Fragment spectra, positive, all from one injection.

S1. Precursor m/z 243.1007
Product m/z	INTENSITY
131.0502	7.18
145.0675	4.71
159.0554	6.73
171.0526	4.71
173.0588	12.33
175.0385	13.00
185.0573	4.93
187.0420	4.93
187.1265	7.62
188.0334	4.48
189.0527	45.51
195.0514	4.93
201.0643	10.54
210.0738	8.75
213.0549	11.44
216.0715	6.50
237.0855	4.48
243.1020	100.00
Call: Composition C15H15O3+; not identified further. Likely class: Coumarins and derivatives. Confidence 0.90. tR 235 s.
Fragment ions: m/z 131.0502 C9H7O+; m/z 173.0588 C11H9O2+; m/z 175.0385 C10H7O3+; m/z 189.0527 C11H9O3+; m/z 213.0549 C13H9O3+; m/z 243.1020 C15H15O3+ precursor
Ranked candidates: Auraptenol, C=C(C)C(O)Cc1c(OC)ccc2ccc(=O)oc12 as [M+H-H2O]+ (5%); Meranzin, COc1ccc2ccc(=O)oc2c1CC(O)C(C)(C)O as [M+H-2H2O]+ (3%); C=C(C)C1Cc2c(ccc3oc(=O)cc(C)c23)O1 as [M+H]+ (3%); none of these (89%)

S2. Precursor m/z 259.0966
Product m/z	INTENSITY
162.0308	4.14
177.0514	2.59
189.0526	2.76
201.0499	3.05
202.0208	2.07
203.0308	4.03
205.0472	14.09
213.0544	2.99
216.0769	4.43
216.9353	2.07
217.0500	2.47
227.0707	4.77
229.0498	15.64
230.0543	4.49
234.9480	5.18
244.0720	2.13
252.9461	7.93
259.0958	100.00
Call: Composition C15H15O4+; not identified further. Confidence 0.96. tR 320 s.
Fragment ions: m/z 189.0526 C11H9O3+; m/z 205.0472 C11H9O4+; m/z 213.0544 C13H9O3+; m/z 217.0500 C12H9O4+; m/z 227.0707 C14H11O3+; m/z 229.0498 C13H9O4+; m/z 259.0958 C15H15O4+ precursor

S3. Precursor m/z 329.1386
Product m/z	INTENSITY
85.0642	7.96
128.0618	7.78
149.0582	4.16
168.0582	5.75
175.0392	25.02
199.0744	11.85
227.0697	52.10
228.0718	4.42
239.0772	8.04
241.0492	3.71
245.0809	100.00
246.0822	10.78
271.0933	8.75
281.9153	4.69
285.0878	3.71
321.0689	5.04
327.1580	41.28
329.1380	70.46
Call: Composition C19H21O5+; not identified further. Likely class: Coumarins and derivatives. Confidence 0.99. tR 357 s.
Fragment ions: m/z 85.0642 C5H9O+; m/z 149.0582 C9H9O2+; m/z 175.0392 C10H7O3+; m/z 199.0744 C13H11O2+; m/z 227.0697 C14H11O3+; m/z 245.0809 C14H13O4+; m/z 271.0933 C16H15O4+; m/z 329.1380 C19H21O5+ precursor

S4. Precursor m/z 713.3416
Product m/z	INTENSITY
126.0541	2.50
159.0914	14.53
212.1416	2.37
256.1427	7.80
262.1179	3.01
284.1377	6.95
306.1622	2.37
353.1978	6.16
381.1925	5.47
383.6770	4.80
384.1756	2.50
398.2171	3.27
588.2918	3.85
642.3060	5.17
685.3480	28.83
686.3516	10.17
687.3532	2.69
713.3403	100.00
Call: C37H45N8O7+; most likely C37H44N8O7 as [M+H]+. No structure assigned. Confidence 0.97. tR 235 s.
Fragment ions: m/z 126.0541 C6H8NO2+; m/z 159.0914 C10H11N2+; m/z 212.1416 C15H18N+; m/z 256.1427 C15H18N3O+; m/z 262.1179 C13H16N3O3+; m/z 284.1377 C16H18N3O2+; m/z 642.3060 C34H40N7O6+; m/z 685.3480 C36H45N8O6+; m/z 713.3403 C37H45N8O7+ precursor
Ranked candidates for C37H44N8O7 [M+H]+: CC1NC(=O)CNC(=O)CNC(=O)C(Cc2ccccc2)NC(=O)C(Cc2c[nH]c3ccccc23)NC(=O)C2CCCN2C(=O)C2CCCN2C1=O (in silico) (21%); none of these (79%)

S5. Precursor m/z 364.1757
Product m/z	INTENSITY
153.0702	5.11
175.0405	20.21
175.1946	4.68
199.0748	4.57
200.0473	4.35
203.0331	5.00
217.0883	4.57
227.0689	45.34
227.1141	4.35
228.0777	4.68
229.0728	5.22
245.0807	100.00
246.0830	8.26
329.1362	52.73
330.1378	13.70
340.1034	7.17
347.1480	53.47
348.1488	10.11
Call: Composition C19H26NO6+; not identified further. Likely class: Coumarins and derivatives. Confidence 1.00. tR 354 s.
Fragment ions: m/z 153.0702 C12H9+; m/z 199.0748 C13H11O2+; m/z 203.0331 C11H7O4+; m/z 245.0807 C14H13O4+; m/z 329.1362 C19H21O5+; m/z 347.1480 C19H23O6+

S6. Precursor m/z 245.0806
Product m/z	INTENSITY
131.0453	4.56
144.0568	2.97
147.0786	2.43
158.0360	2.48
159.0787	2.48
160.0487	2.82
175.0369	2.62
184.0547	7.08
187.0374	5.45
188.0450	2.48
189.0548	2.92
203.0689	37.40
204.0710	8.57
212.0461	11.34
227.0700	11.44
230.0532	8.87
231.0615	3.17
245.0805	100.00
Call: C14H13O4+; most likely C14H12O4 as [M+H]+. No structure assigned. Confidence 0.95. tR 230 s.
Fragment ions: m/z 147.0786 C10H11O+; m/z 159.0787 C11H11O+; m/z 175.0369 C10H7O3+; m/z 187.0374 C11H7O3+; m/z 189.0548 C11H9O3+; m/z 203.0689 C12H11O3+; m/z 227.0700 C14H11O3+; m/z 245.0805 C14H13O4+ precursor
Ranked candidates for C14H12O4 [M+H]+: 7-methoxy-8-[(E)-3-oxobut-1-enyl]chromen-2-one, COc1ccc2ccc(=O)oc2c1C=CC(C)=O (12%); Suberenone, COc1cc2oc(=O)ccc2cc1C=CC(C)=O (7%); none of these (81%)

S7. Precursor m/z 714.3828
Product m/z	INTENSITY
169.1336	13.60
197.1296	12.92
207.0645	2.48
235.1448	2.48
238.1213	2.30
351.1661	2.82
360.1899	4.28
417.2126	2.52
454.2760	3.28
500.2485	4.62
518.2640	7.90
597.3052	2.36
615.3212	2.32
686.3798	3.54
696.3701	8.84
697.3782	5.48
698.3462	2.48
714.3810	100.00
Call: C35H52N7O9+; most likely C35H51N7O9 as [M+H]+. No structure assigned. Likely class: Carboxylic acids and derivatives. Confidence 0.95. tR 216 s.
Fragment ions: m/z 169.1336 C9H17N2O+; m/z 197.1296 C10H17N2O2+; m/z 235.1448 C13H19N2O2+; m/z 238.1213 C16H16NO+; m/z 686.3798 C34H52N7O8+; m/z 696.3701 C35H50N7O8+; m/z 698.3462 C34H48N7O9+; m/z 714.3810 C35H52N7O9+ precursor
Ranked candidates for C35H51N7O9 [M+H]+: CC(C)C1NC(=O)C2CCCN2C(=O)C(C(C)C)NC(=O)C2CCCN2C(=O)C(C(C)O)NC(=O)CNC(=O)C(Cc2ccc(O)cc2)NC1=O (in silico) (21%); none of these (79%)

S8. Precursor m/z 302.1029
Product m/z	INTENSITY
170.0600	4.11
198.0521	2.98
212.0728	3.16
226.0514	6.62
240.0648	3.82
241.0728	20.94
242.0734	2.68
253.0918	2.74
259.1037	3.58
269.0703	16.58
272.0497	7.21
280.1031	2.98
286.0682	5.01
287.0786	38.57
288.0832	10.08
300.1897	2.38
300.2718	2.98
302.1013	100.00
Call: C16H16NO5+; most likely C16H15NO5 as [M+H]+. No structure assigned. Likely class: Quinolines and derivatives. Confidence 0.95. tR 263 s.
Fragment ions: m/z 170.0600 C11H8NO+; m/z 226.0514 C13H8NO3+; m/z 240.0648 C14H10NO3+; m/z 286.0682 C15H12NO5+; m/z 302.1013 C16H16NO5+ precursor
Ranked candidates for C16H15NO5 [M+H]+: Citpressine I, COc1cc(O)c2c(=O)c3ccc(O)c(OC)c3n(C)c2c1 (15%); grandisine I, COc1cc(O)c2c(=O)c3ccc(OC)c(O)c3n(C)c2c1 (5%); none of these (80%)

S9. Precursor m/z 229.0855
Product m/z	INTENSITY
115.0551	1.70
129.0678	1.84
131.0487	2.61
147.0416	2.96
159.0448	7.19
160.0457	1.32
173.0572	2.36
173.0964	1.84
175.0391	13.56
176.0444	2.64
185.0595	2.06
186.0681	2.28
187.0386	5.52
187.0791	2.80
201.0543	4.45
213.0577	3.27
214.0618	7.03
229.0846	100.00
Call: C14H13O3+; most likely C14H12O3 as [M+H]+. No structure assigned. Confidence 0.94. tR 360 s.
Fragment ions: m/z 115.0551 C9H7+; m/z 131.0487 C9H7O+; m/z 159.0448 C10H7O2+; m/z 173.0964 C12H13O+; m/z 175.0391 C10H7O3+; m/z 185.0595 C12H9O2+; m/z 187.0386 C11H7O3+; m/z 201.0543 C12H9O3+; m/z 229.0846 C14H13O3+ precursor
Ranked candidates for C14H12O3 [M+H]+: Seselin, CC1(C)C=Cc2c(ccc3ccc(=O)oc23)O1 (19%); Xanthyletin, CC1(C)C=Cc2cc3ccc(=O)oc3cc2O1 (11%); none of these (70%)

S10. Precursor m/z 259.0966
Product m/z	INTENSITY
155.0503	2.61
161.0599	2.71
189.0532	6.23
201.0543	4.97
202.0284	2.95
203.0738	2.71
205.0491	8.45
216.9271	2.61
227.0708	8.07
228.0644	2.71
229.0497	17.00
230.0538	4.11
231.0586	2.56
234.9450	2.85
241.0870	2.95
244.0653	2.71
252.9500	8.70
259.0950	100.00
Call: Composition C15H15O4+; not identified further. Confidence 0.98. tR 266 s.
Fragment ions: m/z 161.0599 C10H9O2+; m/z 189.0532 C11H9O3+; m/z 201.0543 C12H9O3+; m/z 205.0491 C11H9O4+; m/z 227.0708 C14H11O3+; m/z 229.0497 C13H9O4+; m/z 241.0870 C15H13O3+; m/z 259.0950 C15H15O4+ precursor

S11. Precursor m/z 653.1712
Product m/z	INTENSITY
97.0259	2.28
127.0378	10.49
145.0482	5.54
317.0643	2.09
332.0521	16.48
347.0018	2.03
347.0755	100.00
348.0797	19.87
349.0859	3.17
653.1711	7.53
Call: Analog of Spinacetin 3-gentiobioside (COc1cc(-c2oc3cc(O)c(OC)c(O)c3c(=O)c2OC2OC(COC3OC(CO)C(O)C(O)C3O)C(O)C(O)C2O)ccc1O); mass difference -18.0106, -H2O. (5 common, 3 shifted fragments) Ion formula C29H33O17+. Probably water lost: an anhydro form, or an in-source dehydration ion of the same compound; the site is not known. The formula is firmer than the structure. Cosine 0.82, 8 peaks. tR 182 s.
Fragment ions: m/z 127.0378 C6H7O3+; m/z 145.0482 C6H9O4+; m/z 347.0755 C17H15O8+; m/z 653.1711 C29H33O17+ precursor

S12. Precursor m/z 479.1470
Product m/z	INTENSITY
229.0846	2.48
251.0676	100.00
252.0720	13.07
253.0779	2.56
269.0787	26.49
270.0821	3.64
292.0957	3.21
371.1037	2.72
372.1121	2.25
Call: Composition C28H24NaO6+; not identified further. Likely class: Coumarins and derivatives. Confidence 0.99. tR 322 s.

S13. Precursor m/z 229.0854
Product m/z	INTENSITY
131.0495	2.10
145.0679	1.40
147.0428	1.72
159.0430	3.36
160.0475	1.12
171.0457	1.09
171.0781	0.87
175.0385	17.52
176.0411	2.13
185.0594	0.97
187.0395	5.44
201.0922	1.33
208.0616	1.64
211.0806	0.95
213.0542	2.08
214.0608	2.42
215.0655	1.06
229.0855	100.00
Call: Composition C14H13O3+; not identified further. Confidence 1.00. tR 285 s.
Fragment ions: m/z 131.0495 C9H7O+; m/z 147.0428 C9H7O2+; m/z 159.0430 C10H7O2+; m/z 175.0385 C10H7O3+; m/z 185.0594 C12H9O2+; m/z 187.0395 C11H7O3+; m/z 201.0922 C13H13O2+; m/z 213.0542 C13H9O3+; m/z 229.0855 C14H13O3+ precursor

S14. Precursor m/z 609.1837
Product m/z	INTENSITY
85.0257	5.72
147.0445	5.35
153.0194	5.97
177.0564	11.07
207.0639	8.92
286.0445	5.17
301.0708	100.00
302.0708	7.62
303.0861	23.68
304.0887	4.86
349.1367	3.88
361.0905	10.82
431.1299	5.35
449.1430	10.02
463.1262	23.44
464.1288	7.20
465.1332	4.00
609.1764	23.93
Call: Level 3: C28H32O15 | [M+H]+ | Diosmin or isomer | COc1ccc(-c2cc(=O)c3c(O)cc(OC4OC(COC5OC(C)C(O)C(O)C5O)C(O)C(O)C4O)cc3o2)cc1O. (Flavonoids). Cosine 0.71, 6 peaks. tR 176 s.
Fragment ions: m/z 301.0708 C16H13O6+; m/z 303.0861 C16H15O6+; m/z 463.1262 C22H23O11+; m/z 609.1764 C28H33O15+ precursor

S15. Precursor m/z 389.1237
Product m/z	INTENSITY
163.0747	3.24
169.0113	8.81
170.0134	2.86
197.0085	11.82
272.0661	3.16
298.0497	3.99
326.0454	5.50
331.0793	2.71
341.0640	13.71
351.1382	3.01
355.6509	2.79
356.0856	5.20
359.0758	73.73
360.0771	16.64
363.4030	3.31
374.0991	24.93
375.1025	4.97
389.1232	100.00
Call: 5-Demethylnobiletin, COc1ccc(-c2cc(=O)c3c(O)c(OC)c(OC)c(OC)c3o2)cc1OC or a close isomer (C20H20O8, [M+H]+). Likely class: Flavonoids. Confidence 0.94. tR 264 s.
Fragment ions: m/z 163.0747 C10H11O2+; m/z 169.0113 C7H5O5+; m/z 197.0085 C8H5O6+; m/z 341.0640 C18H13O7+; m/z 359.0758 C18H15O8+; m/z 389.1232 C20H21O8+ precursor
Ranked candidates for C20H20O8 [M+H]+: 5-Demethylnobiletin, COc1ccc(-c2cc(=O)c3c(O)c(OC)c(OC)c(OC)c3o2)cc1OC (24%); UNII-8YB4C23QVN, COc1ccc(-c2cc(=O)c3c(OC)c(OC)c(O)c(OC)c3o2)cc1OC (7%); none of these (69%)

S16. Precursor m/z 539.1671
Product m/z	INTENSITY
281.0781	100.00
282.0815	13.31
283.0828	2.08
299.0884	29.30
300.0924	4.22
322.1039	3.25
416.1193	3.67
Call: Composition C30H28NaO8+; not identified further. Confidence 0.99. tR 348 s.

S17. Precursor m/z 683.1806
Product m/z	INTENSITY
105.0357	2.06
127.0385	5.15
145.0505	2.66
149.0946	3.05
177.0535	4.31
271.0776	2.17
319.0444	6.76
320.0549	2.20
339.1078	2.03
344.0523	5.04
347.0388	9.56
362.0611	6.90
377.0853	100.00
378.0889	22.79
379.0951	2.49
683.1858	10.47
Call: C30H35O18+; most likely C30H34O18 as [M+H]+. No structure assigned. Confidence 0.93. tR 179 s.
Fragment ions: m/z 127.0385 C6H7O3+; m/z 177.0535 C10H9O3+; m/z 319.0444 C15H11O8+; m/z 347.0388 C16H11O9+; m/z 377.0853 C18H17O9+; m/z 683.1858 C30H35O18+ precursor

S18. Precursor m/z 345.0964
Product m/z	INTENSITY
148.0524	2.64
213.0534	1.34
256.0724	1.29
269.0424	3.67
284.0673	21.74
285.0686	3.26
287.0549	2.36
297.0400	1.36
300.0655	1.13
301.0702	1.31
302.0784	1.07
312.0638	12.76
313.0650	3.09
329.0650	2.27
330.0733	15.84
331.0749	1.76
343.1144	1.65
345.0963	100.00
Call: Composition C18H17O7+; not identified further. Likely class: Flavonoids. Confidence 1.00. tR 292 s.
Fragment ions: m/z 213.0534 C13H9O3+; m/z 269.0424 C15H9O5+; m/z 287.0549 C15H11O6+; m/z 297.0400 C16H9O6+; m/z 301.0702 C16H13O6+; m/z 329.0650 C17H13O7+; m/z 345.0963 C18H17O7+ precursor

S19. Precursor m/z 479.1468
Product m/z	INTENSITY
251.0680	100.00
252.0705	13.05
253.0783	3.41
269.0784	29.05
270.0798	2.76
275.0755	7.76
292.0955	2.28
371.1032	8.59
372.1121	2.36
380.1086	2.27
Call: Composition C28H24NaO6+; not identified further. Likely class: Coumarins and derivatives. Confidence 0.99. tR 323 s.

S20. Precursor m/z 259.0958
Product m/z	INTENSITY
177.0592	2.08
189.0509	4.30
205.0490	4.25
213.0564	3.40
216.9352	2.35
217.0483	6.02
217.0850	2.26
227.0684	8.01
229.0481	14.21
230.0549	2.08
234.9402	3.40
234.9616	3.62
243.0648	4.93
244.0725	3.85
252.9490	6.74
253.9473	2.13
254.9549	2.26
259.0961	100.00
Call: Composition C15H15O4+; not identified further. Confidence 0.94. tR 265 s.
Fragment ions: m/z 205.0490 C11H9O4+; m/z 217.0483 C12H9O4+; m/z 217.0850 C13H13O3+; m/z 227.0684 C14H11O3+; m/z 229.0481 C13H9O4+; m/z 243.0648 C14H11O4+; m/z 259.0961 C15H15O4+ precursor
Ranked candidates for C15H14O4 [M+H]+: 5-Methoxyseselin, COc1cc2c(c3oc(=O)ccc13)C=CC(C)(C)O2 (10%); Xanthoxyletin, COc1c2c(cc3oc(=O)ccc13)OC(C)(C)C=C2 (6%); Alloxanthoxyletin, COc1cc2oc(=O)ccc2c2c1C=CC(C)(C)O2 (4%); Luvangetin, COc1c2c(cc3ccc(=O)oc13)C=CC(C)(C)O2 (4%); none of these (76%)

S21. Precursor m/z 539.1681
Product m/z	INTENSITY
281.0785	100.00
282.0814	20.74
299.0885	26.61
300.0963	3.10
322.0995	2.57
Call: Composition C30H28NaO8+; not identified further. Confidence 0.99. tR 349 s.

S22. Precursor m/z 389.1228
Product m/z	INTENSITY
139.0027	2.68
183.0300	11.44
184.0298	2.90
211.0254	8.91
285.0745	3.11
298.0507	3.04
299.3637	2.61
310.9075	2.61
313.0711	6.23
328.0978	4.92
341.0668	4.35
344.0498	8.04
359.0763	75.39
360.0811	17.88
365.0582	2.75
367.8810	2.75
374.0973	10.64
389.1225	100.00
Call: C20H21O8+; most likely C20H20O8 as [M+H]+. No structure assigned. Likely class: Flavonoids. Confidence 0.94. tR 275 s.
Fragment ions: m/z 183.0300 C8H7O5+; m/z 285.0745 C16H13O5+; m/z 313.0711 C17H13O6+; m/z 341.0668 C18H13O7+; m/z 359.0763 C18H15O8+; m/z 389.1225 C20H21O8+ precursor

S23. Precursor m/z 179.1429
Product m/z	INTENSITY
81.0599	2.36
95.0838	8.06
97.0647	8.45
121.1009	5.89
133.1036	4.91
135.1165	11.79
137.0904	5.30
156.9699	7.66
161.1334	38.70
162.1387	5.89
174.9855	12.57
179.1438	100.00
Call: C12H19O+; most likely C12H18O as [M+H]+. No structure assigned. Confidence 0.90. tR 262 s.
Fragment ions: m/z 95.0838 C7H11+; m/z 97.0647 C6H9O+; m/z 121.1009 C9H13+; m/z 135.1165 C10H15+; m/z 161.1334 C12H17+; m/z 179.1438 C12H19O+ precursor
Ranked candidates: Bicyclo[4.3.0]nonan-2-one, 8-isopropylidene-, CC(C)=C1CC2CCCC(=O)C2C1 as [M+H]+ (10%); 2-cyclohexylidenecyclohexan-1-one, O=C1CCCCC1=C1CCCCC1 as [M+H]+ (10%); 6-Dodecen-4-olide, CCCCCC=CCC1CCC(=O)O1 as [M+H-H2O]+ (7%); 1-butylbicyclo[3.2.1]oct-6-en-2-one, CCCCC12C=CC(CCC1=O)C2 as [M+H]+ (4%); none of these (69%)

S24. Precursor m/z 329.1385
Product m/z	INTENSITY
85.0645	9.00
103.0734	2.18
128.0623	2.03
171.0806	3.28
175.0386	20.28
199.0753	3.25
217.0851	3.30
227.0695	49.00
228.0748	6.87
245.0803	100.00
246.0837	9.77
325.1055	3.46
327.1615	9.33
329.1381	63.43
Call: Composition C19H21O5+; not identified further. Likely class: Coumarins and derivatives. Confidence 1.00. tR 355 s.
Fragment ions: m/z 85.0645 C5H9O+; m/z 175.0386 C10H7O3+; m/z 227.0695 C14H11O3+; m/z 245.0803 C14H13O4+; m/z 329.1381 C19H21O5+ precursor
Ranked candidates for C19H22O6 [M+H-H2O]+: CC(C)CC(=O)OC1C(O)c2c(ccc3ccc(=O)oc23)OC1(C)C (13%); none of these (87%)

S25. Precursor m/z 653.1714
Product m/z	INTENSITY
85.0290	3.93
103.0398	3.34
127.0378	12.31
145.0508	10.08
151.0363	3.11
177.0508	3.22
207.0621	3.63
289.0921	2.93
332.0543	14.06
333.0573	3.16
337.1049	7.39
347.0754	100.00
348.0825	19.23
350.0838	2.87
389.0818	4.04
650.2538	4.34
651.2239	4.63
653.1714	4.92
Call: C29H33O17+; most likely C29H32O17 as [M+H]+. No structure assigned. Confidence 0.95. tR 179 s.
Fragment ions: m/z 127.0378 C6H7O3+; m/z 337.1049 C20H17O5+; m/z 347.0754 C17H15O8+; m/z 653.1714 C29H33O17+ precursor
Ranked candidates for C29H32O17 [M+H]+: COc1cc(-c2oc3c(OC)c(O)cc(O)c3c(=O)c2OC2OC(COC(=O)CC(C)(O)CC(=O)O)C(O)C(O)C2O)ccc1O (29%); COc1cc(-c2oc3cc(O)c(OC)c(O)c3c(=O)c2OC2OC(COC(=O)CC(C)(O)CC(=O)O)C(O)C(O)C2O)ccc1O (in silico) (7%); none of these (64%)

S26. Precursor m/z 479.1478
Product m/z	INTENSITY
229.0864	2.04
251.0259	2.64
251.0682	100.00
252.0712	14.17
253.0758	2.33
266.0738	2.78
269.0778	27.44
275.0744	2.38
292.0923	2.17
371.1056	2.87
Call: Composition C28H24NaO6+; not identified further. Likely class: Coumarins and derivatives. Confidence 0.99. tR 325 s.

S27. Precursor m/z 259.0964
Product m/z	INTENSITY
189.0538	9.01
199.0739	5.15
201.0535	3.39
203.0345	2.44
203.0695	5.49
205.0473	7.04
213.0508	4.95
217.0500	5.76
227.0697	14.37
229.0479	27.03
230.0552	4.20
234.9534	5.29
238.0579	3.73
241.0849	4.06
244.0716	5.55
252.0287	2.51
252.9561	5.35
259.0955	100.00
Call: C15H15O4+; most likely C15H14O4 as [M+H]+. No structure assigned. Confidence 0.86. tR 242 s.
Fragment ions: m/z 189.0538 C11H9O3+; m/z 199.0739 C13H11O2+; m/z 201.0535 C12H9O3+; m/z 203.0345 C11H7O4+; m/z 203.0695 C12H11O3+; m/z 205.0473 C11H9O4+; m/z 217.0500 C12H9O4+; m/z 227.0697 C14H11O3+; m/z 229.0479 C13H9O4+; m/z 241.0849 C15H13O3+; m/z 259.0955 C15H15O4+ precursor
Ranked candidates for C15H14O4 [M+H]+: Xanthoxyletin, COc1c2c(cc3oc(=O)ccc13)OC(C)(C)C=C2 (24%); 5-Methoxyseselin, COc1cc2c(c3oc(=O)ccc13)C=CC(C)(C)O2 (7%); none of these (69%)

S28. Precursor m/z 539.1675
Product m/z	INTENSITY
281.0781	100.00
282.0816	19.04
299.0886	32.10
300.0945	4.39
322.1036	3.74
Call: Composition C30H28NaO8+; not identified further. Confidence 0.99. tR 346 s.

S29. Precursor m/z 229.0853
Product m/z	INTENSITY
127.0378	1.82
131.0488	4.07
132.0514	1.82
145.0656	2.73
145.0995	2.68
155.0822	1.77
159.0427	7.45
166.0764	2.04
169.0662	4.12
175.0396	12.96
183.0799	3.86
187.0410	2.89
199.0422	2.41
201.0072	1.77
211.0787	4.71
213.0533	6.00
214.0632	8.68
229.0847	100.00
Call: Composition C14H13O3+; not identified further. Confidence 1.00. tR 161 s.
Fragment ions: m/z 127.0378 C6H7O3+; m/z 131.0488 C9H7O+; m/z 145.0656 C10H9O+; m/z 145.0995 C11H13+; m/z 159.0427 C10H7O2+; m/z 175.0396 C10H7O3+; m/z 183.0799 C13H11O+; m/z 213.0533 C13H9O3+; m/z 229.0847 C14H13O3+ precursor
Ranked candidates for C14H12O3 [M+H]+: Seselin, CC1(C)C=Cc2c(ccc3ccc(=O)oc23)O1 (24%); 2-prop-1-en-2-yl-2,3-dihydrofuro[2,3-g]chromen-6-one, C=C(C)C1Cc2cc3oc(=O)ccc3cc2O1 (7%); angenomalin, C=C(C)C1Cc2c(ccc3ccc(=O)oc23)O1 (5%); none of these (64%)

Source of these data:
Organism or sample type: Citrus sinensis
Acquired on: maXis 4G
Preparation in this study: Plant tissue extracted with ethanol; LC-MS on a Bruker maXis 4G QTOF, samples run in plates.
Material: Leaf
Genotype: rootstock: Swingle
Hlb disease rating: 5
Health: Sick
Strain: Valencia
Study: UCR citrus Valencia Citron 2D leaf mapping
